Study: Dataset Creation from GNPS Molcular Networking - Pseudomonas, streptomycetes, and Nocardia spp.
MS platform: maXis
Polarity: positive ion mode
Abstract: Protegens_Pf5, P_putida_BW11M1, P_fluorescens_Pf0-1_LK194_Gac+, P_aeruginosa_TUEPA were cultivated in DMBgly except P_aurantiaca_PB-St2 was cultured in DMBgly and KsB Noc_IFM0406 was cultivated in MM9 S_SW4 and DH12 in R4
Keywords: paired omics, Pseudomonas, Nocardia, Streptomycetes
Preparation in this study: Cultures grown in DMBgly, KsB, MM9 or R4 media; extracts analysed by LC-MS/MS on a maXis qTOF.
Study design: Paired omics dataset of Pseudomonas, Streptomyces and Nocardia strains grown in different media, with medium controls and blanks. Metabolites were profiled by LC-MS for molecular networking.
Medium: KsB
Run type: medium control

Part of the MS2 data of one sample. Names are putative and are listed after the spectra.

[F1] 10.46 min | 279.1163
84.0446; 0.053 = C4H6NO+ (loss of C10H13NOS) / 91.0544; 0.126 = C7H7+ (loss of C7H12N2O2S) / 120.0812; 0.050 = C8H10N+ (loss of C6H9NO2S) / 130.0654; 0.068 = C9H8N+ (loss of C5H11NO2S) / 131.0492; 0.024 / 147.0923; 0.022 / 175.0869; 0.147 = C10H11N2O+ (loss of C4H8OS) / 186.0916; 0.141 = C12H12NO+ (loss of C2H7NOS) / 187.0953; 0.021 / 203.0824; 0.025 / 203.1183; 0.282 = C12H15N2O+ (loss of C2H4OS) / 204.1214; 0.040 / 231.1133; 1.000 = C13H15N2O2+ (loss of CH4S) / 232.1165; 0.151
[F2] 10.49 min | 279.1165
84.0444; 0.046 = C4H6NO+ (loss of C10H13NOS) / 91.0545; 0.110 = C7H7+ (loss of C7H12N2O2S) / 120.0812; 0.045 = C8H10N+ (loss of C6H9NO2S) / 130.0656; 0.067 = C9H8N+ (loss of C5H11NO2S) / 131.0494; 0.022 / 175.0871; 0.124 = C10H11N2O+ (loss of C4H8OS) / 186.0919; 0.126 = C12H12NO+ (loss of C2H7NOS) / 203.0824; 0.024 / 203.1183; 0.279 = C12H15N2O+ (loss of C2H4OS) / 204.1215; 0.035 / 231.1134; 1.000 = C13H15N2O2+ (loss of CH4S) / 232.1167; 0.144
[F3] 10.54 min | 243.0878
70.0651; 0.312 / 81.0699; 0.037 / 91.0543; 0.020 / 98.0602; 0.179 / 100.0761; 0.109 / 112.0508; 0.175 = C4H6N3O+ (loss of C8H5NO) / 120.0811; 0.358 / 121.0851; 0.028 / 130.0653; 0.040 = C9H8N+ (loss of C3H3N3O2) / 154.0741; 0.106 / 160.0975; 0.036 / 172.0872; 0.350 = C10H10N3+ (loss of C2HNO2) / 172.1120; 0.028 / 173.0901; 0.049 / 181.1341; 0.020 / 182.1552; 0.047 / 197.0817; 0.023 / 197.1287; 0.027 / 198.0665; 0.621 = C11H8N3O+ (loss of CH3NO) / 199.0698; 0.069 / 200.0821; 0.151 = C11H10N3O+ (loss of HNCO) / 210.1245; 0.022 / 216.0773; 0.592 = C11H10N3O2+ (loss of HCN) / 217.0802; 0.069 / 217.1339; 0.047 / 223.1240; 0.021 / 226.0613; 0.018 / 243.0882; 1.000 = C12H11N4O2+ (precursor)
[F4] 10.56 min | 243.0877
70.0653; 0.128 / 98.0603; 0.067 / 100.0758; 0.038 / 112.0508; 0.046 / 120.0812; 0.190 / 121.0836; 0.012 / 130.0656; 0.025 = C9H8N+ (loss of C3H3N3O2) / 145.0767; 0.014 = C9H9N2+ (loss of C3H2N2O2) / 154.0737; 0.065 / 160.0973; 0.018 / 172.0873; 0.362 = C10H10N3+ (loss of C2HNO2) / 173.0907; 0.046 / 182.1541; 0.029 / 190.0973; 0.013 / 197.0818; 0.016 = C11H9N4+ (loss of CH2O2) / 197.1291; 0.012 / 198.0667; 0.559 = C11H8N3O+ (loss of CH3NO) / 199.0698; 0.075 / 199.0983; 0.012 = C11H11N4+ (loss of CO2) / 200.0820; 0.160 = C11H10N3O+ (loss of HNCO) / 201.0854; 0.023 / 216.0773; 0.550 = C11H10N3O2+ (loss of HCN) / 217.0806; 0.079 / 217.1345; 0.030 / 225.0775; 0.011 = C12H9N4O+ (loss of H2O) / 226.0622; 0.018 / 243.0881; 1.000 = C12H11N4O2+ (precursor)
[F5] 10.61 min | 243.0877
70.0652; 0.099 / 72.0808; 0.027 / 98.0602; 0.050 / 100.0760; 0.024 / 112.0509; 0.029 / 120.0810; 0.232 / 121.0848; 0.012 / 130.0661; 0.012 = C9H8N+ (loss of C3H3N3O2) / 145.0765; 0.017 = C9H9N2+ (loss of C3H2N2O2) / 154.0741; 0.047 / 170.0716; 0.013 = C10H8N3+ (loss of C2H3NO2) / 172.0872; 0.430 = C10H10N3+ (loss of C2HNO2) / 172.1125; 0.012 / 173.0905; 0.051 / 174.1278; 0.036 / 182.1546; 0.016 / 190.0977; 0.018 / 198.0665; 0.567 = C11H8N3O+ (loss of CH3NO) / 199.0697; 0.077 / 200.0822; 0.165 = C11H10N3O+ (loss of HNCO) / 201.0857; 0.023 / 216.0772; 0.558 = C11H10N3O2+ (loss of HCN) / 217.0806; 0.070 / 217.1341; 0.020 / 218.0920; 0.013 / 225.0782; 0.012 = C12H9N4O+ (loss of H2O) / 226.0617; 0.016 / 243.0883; 1.000 = C12H11N4O2+ (precursor)
[F6] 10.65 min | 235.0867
101.0598; 0.011 / 152.0822; 0.010 / 180.0773; 0.158 / 181.0809; 0.014 / 187.0329; 0.010 / 205.0766; 0.060 = C14H9N2+ (loss of CH2O) / 206.0843; 0.442 = C14H10N2+• / 207.0918; 0.477 = C14H11N2+ (loss of CO) / 208.0953; 0.073 / 233.1078; 0.036 / 235.0872; 1.000 = C15H11N2O+ (precursor)
[F7] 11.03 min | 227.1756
69.0699; 0.163 = C5H9+ (loss of C7H14N2O2) / 71.0856; 0.031 / 72.0442; 0.060 = C3H6NO+ (loss of C9H17NO) / 86.0601; 0.817 = C4H8NO+ (loss of C8H15NO) / 86.0964; 1.000 = C5H12N+ (loss of C7H11NO2) / 87.0631; 0.037 / 87.0998; 0.046 / 91.0543; 0.023 / 97.0652; 0.024 / 98.0966; 0.074 = C6H12N+ (loss of C6H11NO2) / 114.0554; 0.020 / 114.0916; 0.270 = C6H12NO+ (loss of C6H11NO) / 154.1594; 0.103 = C10H20N+ (loss of C2H3NO2) / 181.0761; 0.031 / 181.0977; 0.023 / 182.0843; 0.360 / 182.1547; 0.070 = C11H20NO+ (loss of CH3NO) / 183.0887; 0.094 / 184.0990; 0.029 / 185.0717; 0.032 / 199.1810; 0.024 / 225.1389; 0.557 / 227.1760; 0.048 = C12H23N2O2+ (precursor)
[F8] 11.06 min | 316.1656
86.0965; 0.269 = C5H12N+ / 88.0761; 0.063 / 127.1228; 0.100 = C7H15N2+ (loss of C10H7NO3) / 130.0650; 0.220 = C9H8N+ (loss of C8H14N2O3) / 131.0021; 0.082 / 134.0604; 0.115 = C8H8NO+ (loss of C9H14N2O2) / 146.0602; 0.276 = C9H8NO+ (loss of C8H14N2O2) / 155.1184; 0.302 = C8H15N2O+ (loss of C9H7NO2) / 157.0764; 0.341 = C10H9N2+ (loss of C7H13NO3) / 158.0610; 0.219 = C10H8NO+ (loss of C7H14N2O2) / 171.1130; 0.318 = C8H15N2O2+ (loss of C9H7NO) / 175.0871; 0.375 = C10H11N2O+ (loss of C7H11NO2) / 181.0766; 0.105 / 182.0842; 0.589 / 183.0875; 0.111 / 183.1131; 0.147 = C9H15N2O2+ (loss of C8H7NO) / 185.0713; 0.250 = C11H9N2O+ (loss of C6H13NO2) / 243.1499; 0.443 = C15H19N2O+ (loss of C2H3NO2) / 244.1526; 0.076 / 248.1390; 0.172 / 270.1605; 0.819 = C16H20N3O+ (loss of CH2O2) / 271.1240; 0.133 / 271.1638; 0.162 / 298.1553; 1.000 = C17H20N3O2+ (loss of H2O) / 299.1579; 0.209 / 304.1568; 0.143 / 314.1293; 0.279 / 316.1674; 0.107 = C17H22N3O3+ (precursor)
[F9] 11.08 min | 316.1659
86.0963; 0.323 = C5H12N+ / 120.0806; 0.076 = C8H10N+ (loss of C9H12N2O3) / 127.1233; 0.073 = C7H15N2+ (loss of C10H7NO3) / 130.0651; 0.259 = C9H8N+ (loss of C8H14N2O3) / 134.0606; 0.098 = C8H8NO+ (loss of C9H14N2O2) / 146.0602; 0.250 = C9H8NO+ (loss of C8H14N2O2) / 155.1180; 0.229 = C8H15N2O+ (loss of C9H7NO2) / 157.0765; 0.388 = C10H9N2+ (loss of C7H13NO3) / 158.0601; 0.227 = C10H8NO+ (loss of C7H14N2O2) / 171.1129; 0.337 = C8H15N2O2+ (loss of C9H7NO) / 175.0866; 0.384 = C10H11N2O+ (loss of C7H11NO2) / 182.0844; 0.405 / 183.0892; 0.092 / 183.1129; 0.163 = C9H15N2O2+ (loss of C8H7NO) / 185.0716; 0.250 = C11H9N2O+ (loss of C6H13NO2) / 195.1138; 0.071 = C10H15N2O2+ (loss of C7H7NO) / 243.1496; 0.444 = C15H19N2O+ (loss of C2H3NO2) / 244.1522; 0.102 / 248.1398; 0.225 / 253.1336; 0.074 / 270.1609; 0.816 = C16H20N3O+ (loss of CH2O2) / 271.1236; 0.101 / 271.1631; 0.153 / 298.1558; 1.000 = C17H20N3O2+ (loss of H2O) / 299.1581; 0.223 / 304.1574; 0.234 / 314.1288; 0.158 / 316.1657; 0.075 = C17H22N3O3+ (precursor)
[F10] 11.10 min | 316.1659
86.0964; 0.291 = C5H12N+ / 120.0809; 0.079 = C8H10N+ (loss of C9H12N2O3) / 127.1237; 0.092 = C7H15N2+ (loss of C10H7NO3) / 130.0654; 0.297 = C9H8N+ (loss of C8H14N2O3) / 131.0019; 0.076 / 134.0603; 0.108 = C8H8NO+ (loss of C9H14N2O2) / 146.0604; 0.246 = C9H8NO+ (loss of C8H14N2O2) / 155.1180; 0.274 = C8H15N2O+ (loss of C9H7NO2) / 157.0761; 0.423 = C10H9N2+ (loss of C7H13NO3) / 158.0603; 0.218 = C10H8NO+ (loss of C7H14N2O2) / 171.1132; 0.352 = C8H15N2O2+ (loss of C9H7NO) / 175.0871; 0.472 = C10H11N2O+ (loss of C7H11NO2) / 182.0843; 0.217 / 183.1130; 0.195 = C9H15N2O2+ (loss of C8H7NO) / 185.0709; 0.290 = C11H9N2O+ (loss of C6H13NO2) / 243.1496; 0.421 = C15H19N2O+ (loss of C2H3NO2) / 244.1532; 0.115 / 248.1398; 0.280 / 249.1433; 0.072 / 253.1332; 0.079 / 270.1608; 0.931 = C16H20N3O+ (loss of CH2O2) / 271.1636; 0.171 / 298.1559; 1.000 = C17H20N3O2+ (loss of H2O) / 299.1590; 0.202 / 303.1498; 0.106 / 304.1576; 0.294 / 314.1305; 0.094 / 316.1652; 0.068 = C17H22N3O3+ (precursor)
[F11] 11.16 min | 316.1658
86.0964; 0.329 = C5H12N+ / 127.1230; 0.160 = C7H15N2+ (loss of C10H7NO3) / 130.0656; 0.332 = C9H8N+ (loss of C8H14N2O3) / 131.0024; 0.087 / 134.0605; 0.142 = C8H8NO+ (loss of C9H14N2O2) / 146.0602; 0.271 = C9H8NO+ (loss of C8H14N2O2) / 155.1183; 0.287 = C8H15N2O+ (loss of C9H7NO2) / 157.0765; 0.466 = C10H9N2+ (loss of C7H13NO3) / 158.0604; 0.271 = C10H8NO+ (loss of C7H14N2O2) / 171.1134; 0.298 = C8H15N2O2+ (loss of C9H7NO) / 175.0867; 0.490 = C10H11N2O+ (loss of C7H11NO2) / 182.0847; 0.120 / 183.1141; 0.173 = C9H15N2O2+ (loss of C8H7NO) / 185.0712; 0.250 = C11H9N2O+ (loss of C6H13NO2) / 195.1136; 0.099 = C10H15N2O2+ (loss of C7H7NO) / 200.1071; 0.076 / 243.1497; 0.560 = C15H19N2O+ (loss of C2H3NO2) / 244.1514; 0.092 / 248.1395; 0.656 / 249.1426; 0.097 / 270.1602; 0.962 = C16H20N3O+ (loss of CH2O2) / 271.1643; 0.179 / 288.1713; 0.074 = C16H22N3O2+ (loss of CO) / 298.1553; 1.000 = C17H20N3O2+ (loss of H2O) / 299.1585; 0.277 / 303.1481; 0.083 / 304.1573; 0.209 / 314.1310; 0.092
[F12] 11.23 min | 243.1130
70.0650; 0.138 = C4H8N+ (loss of C10H7NO2) / 81.0699; 0.011 = C6H9+ (loss of C8H6N2O2) / 82.0653; 0.046 = C5H8N+ (loss of C9H7NO2) / 86.0596; 0.011 = C4H8NO+ (loss of C10H7NO) / 91.0540; 0.013 = C7H7+ (loss of C7H8N2O2) / 93.0697; 0.010 = C7H9+ (loss of C7H6N2O2) / 95.0846; 0.011 / 98.0601; 0.065 = C5H8NO+ (loss of C9H7NO) / 107.0493; 0.021 = C7H7O+ (loss of C7H8N2O) / 120.0810; 0.164 = C8H10N+ (loss of C6H5NO2) / 121.0837; 0.012 / 123.1173; 0.009 / 131.0014; 0.023 / 149.0123; 0.011 / 149.0967; 0.008 = C10H13O+ (loss of C4H2N2O) / 154.0741; 0.061 = C7H10N2O2+• / 172.1123; 0.020 = C12H14N+ (loss of C2HNO2) / 200.1067; 0.018 = C13H14NO+ (loss of HNCO) / 201.1031; 0.009 = C12H13N2O+ (loss of C2H2O) / 215.1182; 0.170 = C13H15N2O+ (loss of CO) / 216.1220; 0.031 / 217.1338; 0.034 / 226.0975; 0.009 / 227.0833; 0.009 / 227.1186; 0.008 / 229.0746; 0.013 / 241.1765; 0.026 / 243.1133; 1.000 = C14H15N2O2+ (precursor)
[F13] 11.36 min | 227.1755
69.0698; 0.081 = C5H9+ (loss of C7H14N2O2) / 84.0808; 0.028 / 86.0603; 0.022 / 86.0965; 1.000 = C5H12N+ (loss of C7H11NO2) / 87.1000; 0.067 / 98.0966; 0.032 / 114.0915; 0.174 = C6H12NO+ (loss of C6H11NO) / 126.0919; 0.022 / 154.1594; 0.312 = C10H20N+ (loss of C2H3NO2) / 155.1625; 0.037 / 167.0608; 0.039 / 182.0842; 0.039 / 182.1542; 0.045 = C11H20NO+ (loss of CH3NO) / 185.0712; 0.185 / 186.0745; 0.032 / 199.1810; 0.080 = C11H23N2O+ (loss of CO) / 209.0715; 0.160 / 210.0746; 0.026 / 225.1391; 0.103 / 227.1759; 0.044 = C12H23N2O2+ (precursor)
[F14] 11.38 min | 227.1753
69.0699; 0.072 = C5H9+ (loss of C7H14N2O2) / 72.0446; 0.020 / 84.0810; 0.025 / 86.0965; 1.000 = C5H12N+ (loss of C7H11NO2) / 87.0999; 0.059 / 98.0966; 0.042 = C6H12N+ (loss of C6H11NO2) / 114.0915; 0.176 = C6H12NO+ (loss of C6H11NO) / 154.1593; 0.319 = C10H20N+ (loss of C2H3NO2) / 155.1628; 0.035 / 167.0607; 0.023 / 182.0840; 0.032 / 182.1541; 0.052 = C11H20NO+ (loss of CH3NO) / 185.0712; 0.137 / 199.1808; 0.071 = C11H23N2O+ (loss of CO) / 209.0712; 0.137 / 210.0746; 0.021 / 225.1392; 0.078 / 227.1756; 0.043 = C12H23N2O2+ (precursor)
[F15] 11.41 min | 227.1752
69.0698; 0.068 = C5H9+ (loss of C7H14N2O2) / 72.0444; 0.034 / 84.0809; 0.021 / 86.0965; 1.000 = C5H12N+ (loss of C7H11NO2) / 87.0999; 0.059 / 98.0966; 0.049 = C6H12N+ (loss of C6H11NO2) / 114.0916; 0.182 = C6H12NO+ (loss of C6H11NO) / 154.1594; 0.307 = C10H20N+ (loss of C2H3NO2) / 155.1626; 0.035 / 182.0843; 0.021 / 182.1543; 0.063 = C11H20NO+ (loss of CH3NO) / 185.0713; 0.088 / 199.1809; 0.067 = C11H23N2O+ (loss of CO) / 209.0712; 0.096 / 225.1390; 0.046 / 227.1759; 0.042 = C12H23N2O2+ (precursor)
[F16] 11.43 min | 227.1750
69.0698; 0.070 = C5H9+ (loss of C7H14N2O2) / 71.0856; 0.023 / 72.0444; 0.041 = C3H6NO+ (loss of C9H17NO) / 86.0965; 1.000 = C5H12N+ (loss of C7H11NO2) / 87.0999; 0.060 / 98.0966; 0.053 = C6H12N+ (loss of C6H11NO2) / 114.0915; 0.196 = C6H12NO+ (loss of C6H11NO) / 154.1592; 0.303 = C10H20N+ (loss of C2H3NO2) / 155.1626; 0.035 / 182.1542; 0.075 = C11H20NO+ (loss of CH3NO) / 185.0713; 0.050 / 199.1808; 0.062 = C11H23N2O+ (loss of CO) / 209.0715; 0.064 / 225.1392; 0.025 / 227.1758; 0.045 = C12H23N2O2+ (precursor)
[F17] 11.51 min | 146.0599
91.0543; 0.572 = C7H7+ (loss of C2HNO) / 92.0576; 0.049 / 117.0576; 0.162 = C8H7N+• / 118.0652; 1.000 = C8H8N+ (loss of CO) / 119.0686; 0.106 / 146.0605; 0.026 = C9H8NO+ (precursor)
[F18] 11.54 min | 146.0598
91.0542; 0.554 = C7H7+ (loss of C2HNO) / 92.0577; 0.047 / 117.0575; 0.164 = C8H7N+• / 118.0652; 1.000 = C8H8N+ (loss of CO) / 119.0685; 0.108 / 146.0603; 0.023 = C9H8NO+ (precursor)
[F19] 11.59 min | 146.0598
91.0542; 0.559 = C7H7+ (loss of C2HNO) / 92.0576; 0.045 / 117.0575; 0.161 = C8H7N+• / 118.0652; 1.000 = C8H8N+ (loss of CO) / 119.0685; 0.105 / 146.0603; 0.027 = C9H8NO+ (precursor)
[F20] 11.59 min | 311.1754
112.0508; 0.038 / 182.0840; 0.033 / 195.0914; 0.009 / 196.1080; 0.022 / 265.1704; 0.036 = C18H21N2+ (loss of CH2O2) / 293.1653; 0.461 = C19H21N2O+ (loss of H2O) / 294.1686; 0.106 / 295.1719; 0.011 / 296.1184; 0.021 / 311.1758; 1.000 = C19H23N2O2+ (precursor)
[F21] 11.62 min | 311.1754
112.0505; 0.120 / 182.0838; 0.030 / 195.0919; 0.010 / 196.1086; 0.068 / 265.1705; 0.029 = C18H21N2+ (loss of CH2O2) / 290.2117; 0.016 / 291.2155; 0.011 / 293.1653; 0.457 = C19H21N2O+ (loss of H2O) / 294.1684; 0.100 / 296.1188; 0.026 / 311.1758; 1.000 = C19H23N2O2+ (precursor)
[F22] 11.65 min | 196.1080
56.9647; 0.034 / 69.0699; 0.024 / 70.0651; 1.000 = C4H8N+ (loss of C5H6N2O2) / 71.0687; 0.049 / 72.0807; 0.298 = C4H10N+ (loss of C5H4N2O2) / 79.0541; 0.023 / 81.0699; 0.024 / 85.0651; 0.037 / 91.0543; 0.260 = C7H7+ (loss of C2H7N3O2) / 93.0700; 0.026 / 95.0237; 0.024 / 95.0863; 0.026 / 98.0603; 0.644 = C5H8NO+ (loss of C4H6N2O) / 99.0632; 0.026 / 100.0759; 0.113 = C5H10NO+ (loss of C4H4N2O) / 105.0701; 0.022 / 112.0505; 0.868 = C4H6N3O+ (loss of C5H8O) / 113.0541; 0.028 / 124.1122; 0.153 = C8H14N+ (loss of CN2O2) / 127.0866; 0.035 / 131.0016; 0.035 / 133.1019; 0.024 / 141.1394; 0.037 / 149.0137; 0.026 / 154.0737; 0.069 / 155.0817; 0.098 = C7H11N2O2+ (loss of C2H3N) / 169.1347; 0.109 / 180.1015; 0.037

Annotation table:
F1 (279.1163): Ion C14H19N2O2S+, likely [M+H]+ of C14H18N2O2S; structure open. Likely class: Carboxylic acids and derivatives.
Candidates for C14H18N2O2S [M+H]+, with the chance of each: 3-benzyl-6-(2-methylsulfanylethyl)piperazine-2,5-dione, CSCCC1NC(=O)C(Cc2ccccc2)NC1=O (in silico), p=0.21; other, p=0.79
F2 (279.1165): Ion C14H19N2O2S+, likely [M+H]+ of C14H18N2O2S; structure open. Likely class: Carboxylic acids and derivatives.
Candidates for C14H18N2O2S [M+H]+, with the chance of each: 3-benzyl-6-(2-methylsulfanylethyl)piperazine-2,5-dione, CSCCC1NC(=O)C(Cc2ccccc2)NC1=O (in silico), p=0.21; other, p=0.79
F3 (243.0878): Composition C12H11N4O2+; not identified further. Likely class: Pteridines and derivatives.
F4 (243.0877): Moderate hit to lumichrome, Cc1cc2nc3nc(O)nc(O)c3nc2cc1C; C12H10N4O2 as [M+H]+. The formula is firmer than the structure.
F5 (243.0877): Level 3: C12H10N4O2 | [M+H]+ | lumichrome or isomer | Cc1cc2nc3nc(O)nc(O)c3nc2cc1C
F6 (235.0867): Ion C15H11N2O+, likely [M+H]+ of C15H10N2O; structure open.
F7 (227.1756): Composition C12H23N2O2+; not identified further. Likely class: Carboxylic acids and derivatives.
Candidates, with the chance of each: Leucylleucine, CC(C)CC(N)C(=O)NC(CC(C)C)C(=O)O as [M+H-H2O]+, p=0.28; Cyclo-(Leu-Ile), CCC(C)C1N=C(O)C(CC(C)C)N=C1O as [M+H]+, p=0.07; other, p=0.65
F8 (316.1656): Level 3: C17H21N3O3 | [M+H]+ | CC(C)CC1NC(=O)C2CC3(O)c4ccccc4NC3N2C1=O or isomer
F9 (316.1659): [M+H]+ of C17H21N3O3; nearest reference C1(=O)C(CC(C)C)NC(=O)C2CC3(O)c4ccccc4NC3N12, or a close isomer.
F10 (316.1659): [M+H]+ of C17H21N3O3; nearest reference CC(C)CC1NC(=O)C2CC3(O)c4ccccc4NC3N2C1=O, or a close isomer. (Organoheterocyclic compounds > Indoles and derivatives)
F11 (316.1658): C17H21N3O3, [M+H]+: N1C(=O)C2CC3(O)c4ccccc4NC3N2C(=O)C1CC(C)C or an isomer (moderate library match). (Organoheterocyclic compounds > Indoles and derivatives)
F12 (243.1130): Composition C14H15N2O2+; not identified further.
F13 (227.1755): Ion C12H23N2O2+, likely [M+H]+ of C12H22N2O2; structure open.
Candidates for C12H22N2O2 [M+H]+, with the chance of each: Cyclo(L-leucyl-leucyl), CC(C)CC1NC(=O)C(CC(C)C)NC1=O, p=0.51; Cyclo-(Leu-Ile), CCC(C)C1N=C(O)C(CC(C)C)N=C1O, p=0.04; other, p=0.45
F14 (227.1753): Composition C12H23N2O2+; not identified further. Likely class: Carboxylic acids and derivatives.
F15 (227.1752): Composition C12H23N2O2+; not identified further. Likely class: Carboxylic acids and derivatives.
F16 (227.1750): Composition C12H23N2O2+; not identified further. Likely class: Carboxylic acids and derivatives.
F17 (146.0599): Composition C9H8NO+; not identified further.
F18 (146.0598): Composition C9H8NO+; not identified further.
F19 (146.0598): Composition C9H8NO+; not identified further.
F20 (311.1754): Ion C19H23N2O2+, likely [M+H]+ of C19H22N2O2; structure open.
Candidates for C19H22N2O2 [M+H]+, with the chance of each: O=C(O)CCCCCCCc1nccc2c1[nH]c1ccccc12 (in silico), p=0.17; 9-cyclopenta[f]indazol-3-ylnonanoic acid, O=C(O)CCCCCCCCC1=NN=c2cc3c(cc21)=CC=C3, p=0.12; other, p=0.71
F21 (311.1754): Ion C19H23N2O2+, likely [M+H]+ of C19H22N2O2; structure open.
Candidates for C19H22N2O2 [M+H]+, with the chance of each: O=C(O)CCCCCCCc1nccc2c1[nH]c1ccccc12 (in silico), p=0.17; 9-cyclopenta[f]indazol-3-ylnonanoic acid, O=C(O)CCCCCCCCC1=NN=c2cc3c(cc21)=CC=C3, p=0.12; other, p=0.71
F22 (196.1080): Ion C9H14N3O2+, likely [M+H]+ of C9H13N3O2; structure open.
Candidates for C9H13N3O2 [M+H]+, with the chance of each: 4-amino-1-(5-methyloxolan-2-yl)pyrimidin-2-one, CC1CCC(n2ccc(N)nc2=O)O1, p=0.35; 4-amino-1-(oxan-2-yl)pyrimidin-2-one, Nc1ccn(C2CCCCO2)c(=O)n1, p=0.16; other, p=0.49
